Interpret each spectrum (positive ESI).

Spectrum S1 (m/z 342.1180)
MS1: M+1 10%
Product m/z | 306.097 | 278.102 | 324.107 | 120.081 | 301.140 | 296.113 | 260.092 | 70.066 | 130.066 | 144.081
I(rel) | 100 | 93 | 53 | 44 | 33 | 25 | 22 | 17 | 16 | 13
Ion C15H20NO8+, likely [M+H]+ of C15H19NO8; structure open. RT 6.0 min. Collision energy 30.
Peak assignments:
- 70.066: C4H8N+
- 120.081: C8H10N+
- 130.066: C9H8N+
- 144.081: C10H10N+ (loss of C5H10O8)
- 260.092: C14H14NO4+ (loss of CH6O4)
- 278.102: C14H16NO5+ (loss of CH2O2 + H2O)
- 296.113: C14H18NO6+ (loss of CH2O2)
- 306.097: C15H16NO6+ (loss of 2 H2O)
- 324.107: C15H18NO7+ (loss of H2O)
Chance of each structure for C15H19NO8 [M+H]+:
- O=C(O)C(Cc1ccccc1)NC(=O)C1OC(O)C(O)C(O)C1O (in silico) 0.15
- O=C(O)C(Cc1ccccc1)NCC(=O)C(O)C(O)C(O)C(=O)O 0.05
- other 0.80

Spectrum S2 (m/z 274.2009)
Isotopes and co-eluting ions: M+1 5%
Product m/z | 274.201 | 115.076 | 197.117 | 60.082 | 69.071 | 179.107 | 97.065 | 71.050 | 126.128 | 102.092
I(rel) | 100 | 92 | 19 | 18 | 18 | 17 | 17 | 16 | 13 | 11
Composition C14H28NO4+; not identified further. RT 5.3 min. Collision energy 30.
Peak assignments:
- 60.082: C3H10N+
- 69.071: C5H9+
- 71.050: C4H7O+
- 97.065: C6H9O+ (loss of C8H19NO3)
- 102.092: C5H12NO+ (loss of C9H16O3)
- 115.076: C6H11O2+ (loss of C8H17NO2)
- 126.128: C8H16N+ (loss of C6H12O4)
- 179.107: C11H15O2+ (loss of C3H13NO2)
- 197.117: C11H17O3+ (loss of C3H11NO)
- 274.201: C14H28NO4+ (precursor)

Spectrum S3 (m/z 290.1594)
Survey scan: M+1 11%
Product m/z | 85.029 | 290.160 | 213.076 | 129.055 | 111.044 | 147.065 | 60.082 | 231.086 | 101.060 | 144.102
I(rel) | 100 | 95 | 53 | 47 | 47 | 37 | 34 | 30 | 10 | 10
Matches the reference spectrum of CAR 6:1;O2: C13H23NO6, ion [M+H]+. RT 5.8 min. Collision energy 30.
Peak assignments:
- 60.082: C3H10N+
- 85.029: C4H5O2+
- 111.044: C6H7O2+ (loss of C7H17NO4)
- 129.055: C6H9O3+ (loss of C7H15NO3)
- 144.102: C7H14NO2+ (loss of C6H10O4)
- 213.076: C10H13O5+ (loss of C3H11NO)
- 231.086: C10H15O6+ (loss of C3H9N)
- 290.160: C13H24NO6+ (precursor)

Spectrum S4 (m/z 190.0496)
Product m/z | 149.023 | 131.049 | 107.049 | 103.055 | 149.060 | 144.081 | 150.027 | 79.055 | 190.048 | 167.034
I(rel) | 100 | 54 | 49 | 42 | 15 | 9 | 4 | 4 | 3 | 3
Composition C10H8NO3+; not identified further. Another ion of the same compound would help confirm this. RT 5.8 min. Collision energy 30.
Peak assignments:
- 103.055: C8H7+ (loss of C2HNO3)
- 107.049: C7H7O+ (loss of C3HNO2)
- 131.049: C9H7O+ (loss of CHNO2)
- 149.023: C8H5O3+ (loss of C2H3N)
- 190.048: C10H8NO3+ (precursor)

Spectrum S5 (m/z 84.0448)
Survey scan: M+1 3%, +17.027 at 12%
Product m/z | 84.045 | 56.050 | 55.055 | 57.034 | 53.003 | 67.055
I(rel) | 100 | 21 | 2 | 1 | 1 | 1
No confident match or formula. RT 5.6 min. Collision energy 30.

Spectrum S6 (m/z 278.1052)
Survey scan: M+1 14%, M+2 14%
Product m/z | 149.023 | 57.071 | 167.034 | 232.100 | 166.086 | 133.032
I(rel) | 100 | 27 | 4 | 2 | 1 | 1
Ion C11H20NO5S+; neutral C11H19NO5S, RDBE 3; structure open. RT 5.7 min. Collision energy 30.
Peak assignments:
- 57.071: C4H9+
- 149.023: C8H5O3+ (loss of C3H15NO2S)
- 167.034: C8H7O4+ (loss of C3H13NOS)

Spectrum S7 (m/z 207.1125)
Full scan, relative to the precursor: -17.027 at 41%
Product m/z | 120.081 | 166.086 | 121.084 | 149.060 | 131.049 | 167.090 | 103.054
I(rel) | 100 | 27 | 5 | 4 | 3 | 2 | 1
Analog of Glycyl-L-phenylalanine (NCC(=O)NC(Cc1ccccc1)C(=O)O); mass difference -15.9949, -O. That gives C11H14N2O2 ([M+H]+). Likely change: one oxygen fewer (a deoxy form). The link is tentative. RT 5.8 min. Collision energy 30.
Peak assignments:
- 103.054: C8H7+ (loss of C3H8N2O2)
- 120.081: C8H10N+ (loss of C3H5NO2)
- 131.049: C9H7O+ (loss of C2H8N2O)
- 149.060: C9H9O2+ (loss of C2H6N2)
- 166.086: C9H12NO2+ (loss of C2H3N)

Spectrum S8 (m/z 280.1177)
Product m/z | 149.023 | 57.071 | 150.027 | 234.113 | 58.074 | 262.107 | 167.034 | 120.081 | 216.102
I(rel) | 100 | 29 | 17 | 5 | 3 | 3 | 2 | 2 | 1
Composition C14H18NO5+; not identified further. RT 5.9 min. Collision energy 30.
Peak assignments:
- 57.071: C4H9+
- 149.023: C8H5O3+ (loss of C6H13NO2)
- 234.113: C13H16NO3+ (loss of CH2O2)

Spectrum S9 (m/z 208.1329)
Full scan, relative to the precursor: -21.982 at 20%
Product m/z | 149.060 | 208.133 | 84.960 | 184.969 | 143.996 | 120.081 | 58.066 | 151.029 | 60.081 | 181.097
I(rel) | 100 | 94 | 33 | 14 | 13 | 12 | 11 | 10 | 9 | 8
Composition C12H18NO2+; not identified further. RT 5.5 min. Collision energy 30.
Peak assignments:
- 58.066: C3H8N+ (loss of C9H10O2)
- 60.081: C3H10N+ (loss of C9H8O2)
- 120.081: C8H10N+ (loss of C4H8O2)
- 149.060: C9H9O2+ (loss of C3H9N)
- 208.133: C12H18NO2+ (precursor)

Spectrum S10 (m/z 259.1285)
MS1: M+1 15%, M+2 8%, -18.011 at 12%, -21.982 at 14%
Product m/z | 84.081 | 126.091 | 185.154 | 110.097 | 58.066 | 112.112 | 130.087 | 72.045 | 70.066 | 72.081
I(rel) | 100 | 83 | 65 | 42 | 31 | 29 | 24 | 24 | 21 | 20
Ion C11H19N2O5+, likely [M+H]+ of C11H18N2O5; structure open. RT 5.5 min. Collision energy 30.
Peak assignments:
- 58.066: C3H8N+
- 70.066: C4H8N+ (loss of C7H11NO5)
- 72.045: C3H6NO+ (loss of C8H13NO4)
- 72.081: C4H10N+ (loss of C7H9NO5)
- 84.081: C5H10N+ (loss of C6H9NO5)
- 110.097: C7H12N+ (loss of C4H7NO5)
- 112.112: C7H14N+ (loss of C4H5NO5)
- 126.091: C7H12NO+ (loss of C4H7NO4)
- 130.087: C6H12NO2+ (loss of C5H7NO3)

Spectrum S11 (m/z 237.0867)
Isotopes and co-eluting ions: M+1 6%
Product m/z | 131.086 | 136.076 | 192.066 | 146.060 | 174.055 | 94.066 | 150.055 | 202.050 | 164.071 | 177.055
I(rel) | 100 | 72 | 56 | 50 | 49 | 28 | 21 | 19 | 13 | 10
Best structure, with high confidence: Formylkynurenine, NC(CC(=O)c1ccccc1NC=O)C(=O)O (C11H12N2O4, [M+H]+). RT 5.8 min. Collision energy 30.
Peak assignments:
- 94.066: C6H8N+ (loss of C5H5NO4)
- 131.086: C10H11+ (loss of CH2N2O4)
- 136.076: C8H10NO+ (loss of C3H3NO3)
- 146.060: C9H8NO+ (loss of C2H5NO3)
- 150.055: C8H8NO2+ (*C(=O)c1ccccc1NC=O)
- 164.071: C9H10NO2+ (*CC(=O)c1ccccc1NC=O)
- 174.055: C10H8NO2+ (loss of CH5NO2)
- 177.055: C10H9O3+ (loss of CH4N2O)
- 192.066: C10H10NO3+ (loss of CH3NO)
- 202.050: C11H8NO3+ (loss of H2O + NH3)
Chance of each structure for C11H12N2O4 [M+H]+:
- Formylkynurenine, NC(CC(=O)c1ccccc1NC=O)C(=O)O 0.90
- other 0.10

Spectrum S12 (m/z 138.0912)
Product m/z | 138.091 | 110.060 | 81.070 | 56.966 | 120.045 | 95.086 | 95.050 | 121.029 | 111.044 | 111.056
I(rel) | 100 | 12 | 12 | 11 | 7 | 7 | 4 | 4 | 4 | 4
Composition C8H12NO+; not identified further. RT 5.7 min. Collision energy 30.
Peak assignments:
- 81.070: C6H9+ (loss of C2H3NO)
- 95.050: C6H7O+ (loss of C2H5N)
- 95.086: C7H11+ (loss of HNCO)
- 110.060: C6H8NO+ (loss of C2H4)
- 138.091: C8H12NO+ (precursor)
Chance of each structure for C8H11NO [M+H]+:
- Tyramine, NCCc1ccc(O)cc1 0.08
- 4-Methoxybenzylamine, COc1ccc(CN)cc1 0.03
- other 0.89

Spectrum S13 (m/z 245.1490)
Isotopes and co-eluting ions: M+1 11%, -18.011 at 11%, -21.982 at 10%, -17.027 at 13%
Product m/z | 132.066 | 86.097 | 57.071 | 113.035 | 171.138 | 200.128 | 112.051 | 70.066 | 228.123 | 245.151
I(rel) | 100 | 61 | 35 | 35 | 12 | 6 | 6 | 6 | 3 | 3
Ion C11H21N2O4+, likely [M+H]+ of C11H20N2O4; structure open. Class: Carboxylic acids and derivatives. RT 5.3 min. Collision energy 30.
Peak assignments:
- 57.071: C4H9+ (loss of C7H12N2O4)
- 70.066: C4H8N+ (loss of C7H13NO4)
- 86.097: C5H12N+ (loss of C6H9NO4)
- 113.035: C4H5N2O2+ (loss of C7H16O2)
- 132.066: C5H10NO3+ (loss of C6H11NO)
- 171.138: C10H19O2+ (loss of CH2N2O2)
- 200.128: C10H18NO3+ (loss of CH3NO)
- 245.151: C11H21N2O4+ (precursor)
Chance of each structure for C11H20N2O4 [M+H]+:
- CC(C)CC(N)C(=O)N1CC(O)CC1C(=O)O 0.14
- isoleucyl-hydroxyproline, CCC(C)C(N)C(=O)N1CC(O)CC1C(=O)O 0.10
- other 0.76

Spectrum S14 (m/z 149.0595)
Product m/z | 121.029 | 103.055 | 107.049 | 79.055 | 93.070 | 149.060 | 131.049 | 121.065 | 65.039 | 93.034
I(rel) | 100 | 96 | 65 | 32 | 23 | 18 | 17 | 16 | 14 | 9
Composition C9H9O2+; not identified further. RT 5.7 min. Collision energy 30.
Peak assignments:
- 65.039: C5H5+ (loss of C4H4O2)
- 79.055: C6H7+ (loss of C3H2O2)
- 93.034: C6H5O+ (loss of C3H4O)
- 93.070: C7H9+ (loss of C2O2)
- 103.055: C8H7+ (loss of CH2O2)
- 107.049: C7H7O+ (loss of C2H2O)
- 121.029: C7H5O2+ (loss of C2H4)
- 121.065: C8H9O+ (loss of CO)
- 131.049: C9H7O+ (loss of H2O)
- 149.060: C9H9O2+ (precursor)

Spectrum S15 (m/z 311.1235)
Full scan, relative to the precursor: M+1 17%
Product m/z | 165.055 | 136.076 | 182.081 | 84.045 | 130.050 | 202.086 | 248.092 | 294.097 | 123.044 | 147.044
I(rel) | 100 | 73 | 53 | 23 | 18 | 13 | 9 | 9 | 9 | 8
C14H18N2O6, seen as [M+H]+. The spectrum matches Glutamyltyrosine, NC(CCC(=O)NC(Cc1ccc(O)cc1)C(=O)O)C(=O)O (MSI level 2). RT 5.9 min. Collision energy 30.
Peak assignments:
- 84.045: C4H6NO+
- 123.044: C7H7O2+ (loss of C7H12N2O4)
- 130.050: C5H8NO3+ (*C(=O)CCC(N)C(=O)O)
- 136.076: C8H10NO+ tyrosine immonium
- 147.044: C9H7O2+ (loss of C5H12N2O4)
- 165.055: C9H9O3+ (*C(Cc1ccc(O)cc1)C(=O)O)
- 182.081: C9H12NO3+ (*NC(Cc1ccc(O)cc1)C(=O)O)
- 202.086: C12H12NO2+ (loss of C2H7NO4)
- 248.092: C13H14NO4+ (loss of CH5NO2)
- 294.097: C14H16NO6+ (loss of NH3)

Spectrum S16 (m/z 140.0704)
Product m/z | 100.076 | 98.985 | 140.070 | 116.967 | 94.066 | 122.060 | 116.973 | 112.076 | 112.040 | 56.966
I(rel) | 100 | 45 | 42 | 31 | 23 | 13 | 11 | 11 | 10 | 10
Composition C7H10NO2+; not identified further. RT 5.6 min. Collision energy 30.
Peak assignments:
- 94.066: C6H8N+ (loss of CH2O2)
- 112.040: C5H6NO2+ (loss of C2H4)
- 112.076: C6H10NO+ (loss of CO)
- 122.060: C7H8NO+ (loss of H2O)
- 140.070: C7H10NO2+ (precursor)

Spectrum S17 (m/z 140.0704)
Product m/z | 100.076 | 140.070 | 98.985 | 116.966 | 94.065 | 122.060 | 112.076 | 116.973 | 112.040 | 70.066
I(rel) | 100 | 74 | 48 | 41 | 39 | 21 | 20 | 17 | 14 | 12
Composition C7H10NO2+; not identified further. RT 5.2 min. Collision energy 30.
Peak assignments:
- 70.066: C4H8N+ (loss of C3H2O2)
- 94.065: C6H8N+ (loss of CH2O2)
- 112.040: C5H6NO2+ (loss of C2H4)
- 112.076: C6H10NO+ (loss of CO)
- 122.060: C7H8NO+ (loss of H2O)
- 140.070: C7H10NO2+ (precursor)

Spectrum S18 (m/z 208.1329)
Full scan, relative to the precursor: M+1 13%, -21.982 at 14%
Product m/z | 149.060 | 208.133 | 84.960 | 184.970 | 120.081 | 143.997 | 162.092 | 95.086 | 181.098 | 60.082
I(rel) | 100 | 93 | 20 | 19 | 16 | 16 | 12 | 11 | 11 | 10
Composition C12H18NO2+; not identified further. RT 5.1 min. Collision energy 30.
Peak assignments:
- 60.082: C3H10N+ (loss of C9H8O2)
- 95.086: C7H11+ (loss of C5H7NO2)
- 120.081: C8H10N+ (loss of C4H8O2)
- 149.060: C9H9O2+ (loss of C3H9N)
- 162.092: C10H12NO+ (loss of C2H6O)
- 208.133: C12H18NO2+ (precursor)

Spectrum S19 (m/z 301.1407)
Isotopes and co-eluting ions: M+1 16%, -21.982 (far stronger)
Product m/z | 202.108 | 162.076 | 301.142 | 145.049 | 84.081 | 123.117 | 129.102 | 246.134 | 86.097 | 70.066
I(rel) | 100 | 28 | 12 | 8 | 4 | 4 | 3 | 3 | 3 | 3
Unassigned. RT 5.9 min. Collision energy 30.

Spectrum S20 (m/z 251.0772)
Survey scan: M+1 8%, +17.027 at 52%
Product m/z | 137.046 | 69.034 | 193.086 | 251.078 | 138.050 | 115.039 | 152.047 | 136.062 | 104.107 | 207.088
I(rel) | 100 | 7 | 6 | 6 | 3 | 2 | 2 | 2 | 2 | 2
Ion C10H11N4O4+, likely [M+H]+ of C10H10N4O4; structure open. RT 5.6 min. Collision energy 30.
Peak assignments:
- 69.034: C4H5O+ (loss of C6H6N4O3)
- 137.046: C5H5N4O+ (loss of C5H6O3)
- 251.078: C10H11N4O4+ (precursor)
Chance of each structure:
- O=C(O)C1CCC(n2cnc3c(=O)[nH]cnc32)O1 as [M+H]+ (in silico) 0.06
- Inosine, O=c1nc[nH]c2c1ncn2C1OC(CO)C(O)C1O as [M+H-H2O]+ 0.05
- other 0.89

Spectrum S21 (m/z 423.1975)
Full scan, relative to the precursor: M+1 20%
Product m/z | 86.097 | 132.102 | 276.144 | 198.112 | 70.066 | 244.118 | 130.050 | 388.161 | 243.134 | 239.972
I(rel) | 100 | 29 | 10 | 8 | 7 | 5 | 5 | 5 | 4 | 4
Ion C17H31N2O10+, likely [M+H]+ of C17H30N2O10; structure open. Class: Carboxylic acids and derivatives. RT 5.9 min. Collision energy 30.
Peak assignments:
- 70.066: C4H8N+
- 86.097: C5H12N+
- 130.050: C5H8NO3+
- 132.102: C6H14NO2+
- 198.112: C10H16NO3+
- 243.134: C11H19N2O4+ (loss of C6H12O6)
- 244.118: C11H18NO5+ (loss of C6H13NO5)
- 276.144: C12H22NO6+ (loss of C5H9NO4)
- 388.161: C17H26NO9+ (loss of H2O + NH3)

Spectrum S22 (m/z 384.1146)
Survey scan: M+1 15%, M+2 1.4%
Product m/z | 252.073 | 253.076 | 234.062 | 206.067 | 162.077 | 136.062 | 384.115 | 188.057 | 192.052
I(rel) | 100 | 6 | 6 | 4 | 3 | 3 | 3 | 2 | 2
C14H17N5O8, seen as [M+H]+. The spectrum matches S-N6-succinyladenosine, O=C(O)CC(Nc1ncnc2c1ncn2C1OC(CO)C(O)C1O)C(=O)O (MSI level 2). RT 6.0 min. Collision energy 30.
Peak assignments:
- 136.062: C5H6N5+ protonated adenine
- 162.077: C7H8N5+
- 192.052: C7H6N5O2+ (loss of C7H12O6)
- 252.073: C9H10N5O4+ (*n1cnc2c(NC(CC(=O)O)C(=O)O)ncnc21)
- 384.115: C14H18N5O8+ (precursor)

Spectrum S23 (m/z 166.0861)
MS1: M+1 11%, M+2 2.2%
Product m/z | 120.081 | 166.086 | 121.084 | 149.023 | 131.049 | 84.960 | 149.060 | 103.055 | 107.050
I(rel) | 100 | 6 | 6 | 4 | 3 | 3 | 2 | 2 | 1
Phenylalanine, C9H11NO2, [M+H]+, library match (level 2). SMILES NC(Cc1ccccc1)C(=O)O Regioisomers cannot be ruled out by MS2. RT 6.0 min. Collision energy 30.
Peak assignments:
- 103.055: C8H7+ (loss of CH5NO2)
- 107.050: C7H7O+ (loss of C2H5NO)
- 120.081: C8H10N+ (loss of CH2O2)
- 131.049: C9H7O+ (loss of H2O + NH3)
- 149.060: C9H9O2+ (loss of NH3)
- 166.086: C9H12NO2+ (precursor)

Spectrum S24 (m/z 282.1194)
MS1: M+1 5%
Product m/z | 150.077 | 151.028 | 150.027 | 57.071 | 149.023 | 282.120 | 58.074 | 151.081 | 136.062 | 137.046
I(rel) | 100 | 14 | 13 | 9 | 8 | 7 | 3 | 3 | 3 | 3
Composition C11H16N5O4+; not identified further. Class: Purine nucleosides. RT 5.5 min. Collision energy 30.
Peak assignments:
- 57.071: C4H9+
- 149.023: C8H5O3+ (loss of C3H11N5O)
- 150.077: C6H8N5+ (loss of C5H8O4)
- 282.120: C11H16N5O4+ (precursor)

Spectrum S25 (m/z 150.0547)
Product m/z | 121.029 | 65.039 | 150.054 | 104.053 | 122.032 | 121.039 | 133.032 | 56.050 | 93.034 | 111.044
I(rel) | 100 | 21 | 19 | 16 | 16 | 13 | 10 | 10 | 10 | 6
Composition C8H8NO2+; not identified further. RT 5.3 min. Collision energy 30.
Peak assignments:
- 65.039: C5H5+ (loss of C3H3NO2)
- 93.034: C6H5O+ (loss of C2H3NO)
- 111.044: C6H7O2+ (loss of C2HN)
- 121.029: C7H5O2+ (loss of CH3N)
- 150.054: C8H8NO2+ (precursor)

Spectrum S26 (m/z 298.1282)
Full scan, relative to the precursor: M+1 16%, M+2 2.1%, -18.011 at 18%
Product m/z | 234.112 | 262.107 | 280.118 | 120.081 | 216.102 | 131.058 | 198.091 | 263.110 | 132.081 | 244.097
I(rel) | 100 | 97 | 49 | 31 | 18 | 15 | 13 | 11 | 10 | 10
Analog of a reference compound (O=CC(NC(Cc1ccccc1)C(=O)O)C(O)C(O)C(O)CO); mass difference -30.0106, -CH2O. So [M+H]+ of C14H19NO6. The link is tentative. RT 5.9 min. Collision energy 30.
Peak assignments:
- 120.081: C8H10N+ (loss of C6H10O6)
- 132.081: C9H10N+ (loss of C5H10O6)
- 198.091: C13H12NO+ (loss of CH8O5)
- 216.102: C13H14NO2+ (loss of CH6O4)
- 234.112: C13H16NO3+ (loss of CH2O2 + H2O)
- 244.097: C14H14NO3+ (loss of 3 H2O)
- 262.107: C14H16NO4+ (loss of 2 H2O)
- 280.118: C14H18NO5+ (loss of H2O)

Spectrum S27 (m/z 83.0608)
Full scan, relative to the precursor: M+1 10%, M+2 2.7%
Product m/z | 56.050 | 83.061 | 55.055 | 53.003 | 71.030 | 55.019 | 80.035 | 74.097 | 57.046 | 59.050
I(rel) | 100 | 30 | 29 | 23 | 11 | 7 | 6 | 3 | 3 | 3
Not annotated. RT 5.1 min. Collision energy 30.

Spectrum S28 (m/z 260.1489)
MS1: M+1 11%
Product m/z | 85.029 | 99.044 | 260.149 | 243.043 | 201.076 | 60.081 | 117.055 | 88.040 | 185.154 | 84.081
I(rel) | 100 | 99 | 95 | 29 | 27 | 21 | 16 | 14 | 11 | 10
Fragments are those of a acylcarnitine. Mass fits CAR 5:1;O, C12H21NO5, as [M+H]+. The places of the oxygens and of any double bond are not determined. RT 5.1 min. Collision energy 30.
Peak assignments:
- 60.081: C3H10N+
- 84.081: C5H10N+ (loss of C7H12O5)
- 85.029: C4H5O2+ (loss of C8H17NO3)
- 88.040: C3H6NO2+ (loss of C9H16O3)
- 99.044: C5H7O2+ (loss of C7H15NO3)
- 117.055: C5H9O3+ (loss of C7H13NO2)
- 185.154: C11H21O2+ (loss of CHNO3)
- 201.076: C9H13O5+ (loss of C3H9N)
- 260.149: C12H22NO5+ (precursor)

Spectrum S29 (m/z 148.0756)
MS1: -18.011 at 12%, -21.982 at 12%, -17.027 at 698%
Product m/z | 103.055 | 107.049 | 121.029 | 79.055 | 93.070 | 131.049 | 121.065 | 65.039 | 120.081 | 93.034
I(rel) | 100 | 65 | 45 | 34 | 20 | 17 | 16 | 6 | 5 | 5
Composition C9H10NO+; not identified further. RT 5.8 min. Collision energy 30.
Peak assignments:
- 65.039: C5H5+ (loss of C4H5NO)
- 79.055: C6H7+ (loss of C3H3NO)
- 93.034: C6H5O+ (loss of C3H5N)
- 93.070: C7H9+ (loss of C2HNO)
- 103.055: C8H7+ (loss of CH3NO)
- 107.049: C7H7O+ (loss of C2H3N)
- 120.081: C8H10N+ (loss of CO)
- 121.065: C8H9O+ (loss of HCN)
- 131.049: C9H7O+ (loss of NH3)
Chance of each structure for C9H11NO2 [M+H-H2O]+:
- Phenylalanine, NC(Cc1ccccc1)C(=O)O 0.38
- 3-amino-3-phenylpropionic acid, NC(CC(=O)O)c1ccccc1 0.07
- other 0.55

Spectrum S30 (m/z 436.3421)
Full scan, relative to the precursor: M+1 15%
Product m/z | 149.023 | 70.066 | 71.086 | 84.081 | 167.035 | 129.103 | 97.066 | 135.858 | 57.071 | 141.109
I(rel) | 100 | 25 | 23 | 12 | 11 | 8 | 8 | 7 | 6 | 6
Composition C26H46NO4+; not identified further. Class: Benzene and substituted derivatives. RT 5.4 min. Collision energy 30.
Peak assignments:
- 57.071: C4H9+
- 71.086: C5H11+
- 97.066: C6H9O+
- 149.023: C8H5O3+
- 167.035: C8H7O4+

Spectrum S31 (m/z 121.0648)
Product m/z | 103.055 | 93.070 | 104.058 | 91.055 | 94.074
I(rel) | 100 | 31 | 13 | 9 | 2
Composition C8H9O+; not identified further. RT 5.8 min. Collision energy 30.
Peak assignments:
- 91.055: C7H7+ (loss of CH2O)
- 93.070: C7H9+ (loss of CO)
- 103.055: C8H7+ (loss of H2O)

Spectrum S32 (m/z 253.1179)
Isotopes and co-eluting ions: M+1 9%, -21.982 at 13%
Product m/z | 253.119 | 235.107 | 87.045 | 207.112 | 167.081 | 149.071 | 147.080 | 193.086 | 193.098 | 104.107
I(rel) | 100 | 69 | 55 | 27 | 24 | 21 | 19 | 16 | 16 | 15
Ion formula probably C12H17N2O4+. RT 5.7 min. Collision energy 30.
Peak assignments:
- 87.045: C4H7O2+ (loss of C8H10N2O2)
- 147.080: C10H11O+ (loss of C2H6N2O3)
- 149.071: C8H9N2O+ (loss of C4H8O3)
- 167.081: C8H11N2O2+ (loss of C4H6O2)
- 193.086: C11H13O3+ (loss of CH4N2O)
- 193.098: C10H13N2O2+ (loss of C2H4O2)
- 207.112: C11H15N2O2+ (loss of CH2O2)
- 235.107: C12H15N2O3+ (loss of H2O)
- 253.119: C12H17N2O4+ (precursor)

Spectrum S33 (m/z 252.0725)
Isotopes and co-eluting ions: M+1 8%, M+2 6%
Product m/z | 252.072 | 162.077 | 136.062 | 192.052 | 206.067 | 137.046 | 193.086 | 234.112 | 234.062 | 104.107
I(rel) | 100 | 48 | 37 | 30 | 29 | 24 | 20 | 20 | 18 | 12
Composition C9H10N5O4+; not identified further. Class: Carboxylic acids and derivatives. RT 6.0 min. Collision energy 30.
Peak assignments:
- 136.062: C5H6N5+ (loss of C4H4O4)
- 137.046: C5H5N4O+ (loss of C4H5NO3)
- 162.077: C7H8N5+ (loss of C2H2O4)
- 192.052: C7H6N5O2+ (loss of C2H4O2)
- 206.067: C8H8N5O2+ (loss of CH2O2)
- 234.062: C9H8N5O3+ (loss of H2O)
- 252.072: C9H10N5O4+ (precursor)

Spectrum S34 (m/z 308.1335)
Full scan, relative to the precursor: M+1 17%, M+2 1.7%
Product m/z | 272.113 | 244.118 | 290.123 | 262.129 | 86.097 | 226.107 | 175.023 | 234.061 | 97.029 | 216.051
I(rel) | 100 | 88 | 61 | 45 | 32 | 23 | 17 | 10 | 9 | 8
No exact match. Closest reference: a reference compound, CC(C)CC(NC(C=O)C(O)C(O)C(O)CO)C(=O)O ([M+H]+ 294.1547), shifted by +13.9793 (+O -H2). Ion C12H22NO8+, neutral C12H21NO8. The link is tentative. RT 5.4 min. Collision energy 30.
Peak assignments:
- 86.097: C5H12N+
- 97.029: C5H5O2+
- 226.107: C11H16NO4+ (loss of CH6O4)
- 234.061: C8H12NO7+ (loss of C4H10O)
- 244.118: C11H18NO5+ (loss of CH2O2 + H2O)
- 262.129: C11H20NO6+ (loss of CH2O2)
- 272.113: C12H18NO6+ (loss of 2 H2O)
- 290.123: C12H20NO7+ (loss of H2O)

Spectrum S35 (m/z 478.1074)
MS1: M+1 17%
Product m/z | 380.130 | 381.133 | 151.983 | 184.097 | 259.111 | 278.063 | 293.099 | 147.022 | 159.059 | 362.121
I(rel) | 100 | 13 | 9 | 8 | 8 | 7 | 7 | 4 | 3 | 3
No annotation. RT 5.2 min. Collision energy 30.

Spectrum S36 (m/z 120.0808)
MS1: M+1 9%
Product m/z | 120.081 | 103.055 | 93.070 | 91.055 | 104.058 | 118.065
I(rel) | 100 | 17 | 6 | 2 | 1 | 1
Composition C8H10N+; not identified further. RT 5.7 min. Collision energy 30.
Peak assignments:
- 91.055: C7H7+ (loss of CH3N)
- 93.070: C7H9+ (loss of HCN)
- 103.055: C8H7+ (loss of NH3)
- 120.081: C8H10N+ (precursor)

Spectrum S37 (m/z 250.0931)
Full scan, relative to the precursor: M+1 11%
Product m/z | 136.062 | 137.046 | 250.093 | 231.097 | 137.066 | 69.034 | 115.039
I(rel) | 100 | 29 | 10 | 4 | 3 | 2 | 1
Composition C10H12N5O3+; not identified further. Another ion of the same compound would help confirm this. RT 5.6 min. Collision energy 30.
Peak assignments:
- 136.062: C5H6N5+ (loss of C5H6O3)
- 137.046: C5H5N4O+ (loss of C5H7NO2)
- 250.093: C10H12N5O3+ (precursor)

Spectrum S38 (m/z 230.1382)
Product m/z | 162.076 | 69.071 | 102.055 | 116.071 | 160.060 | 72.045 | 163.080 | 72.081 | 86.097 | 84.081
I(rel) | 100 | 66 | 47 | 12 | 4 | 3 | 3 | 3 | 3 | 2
Composition C11H20NO4+; not identified further. RT 5.8 min. Collision energy 30.
Peak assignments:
- 69.071: C5H9+ (loss of C6H11NO4)
- 102.055: C4H8NO2+ (loss of C7H12O2)
- 116.071: C5H10NO2+ (loss of C6H10O2)
- 160.060: C6H10NO4+ (loss of C5H10)
- 162.076: C6H12NO4+ (loss of C5H8)

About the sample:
Source: Mus musculus
Acquired on: Thermo Q Exactive Orbitrap
Run details: time: day 21 after surgery; strain: C57BL/6; method: positive mode; treatment: sham surgery; material: kidney
Title: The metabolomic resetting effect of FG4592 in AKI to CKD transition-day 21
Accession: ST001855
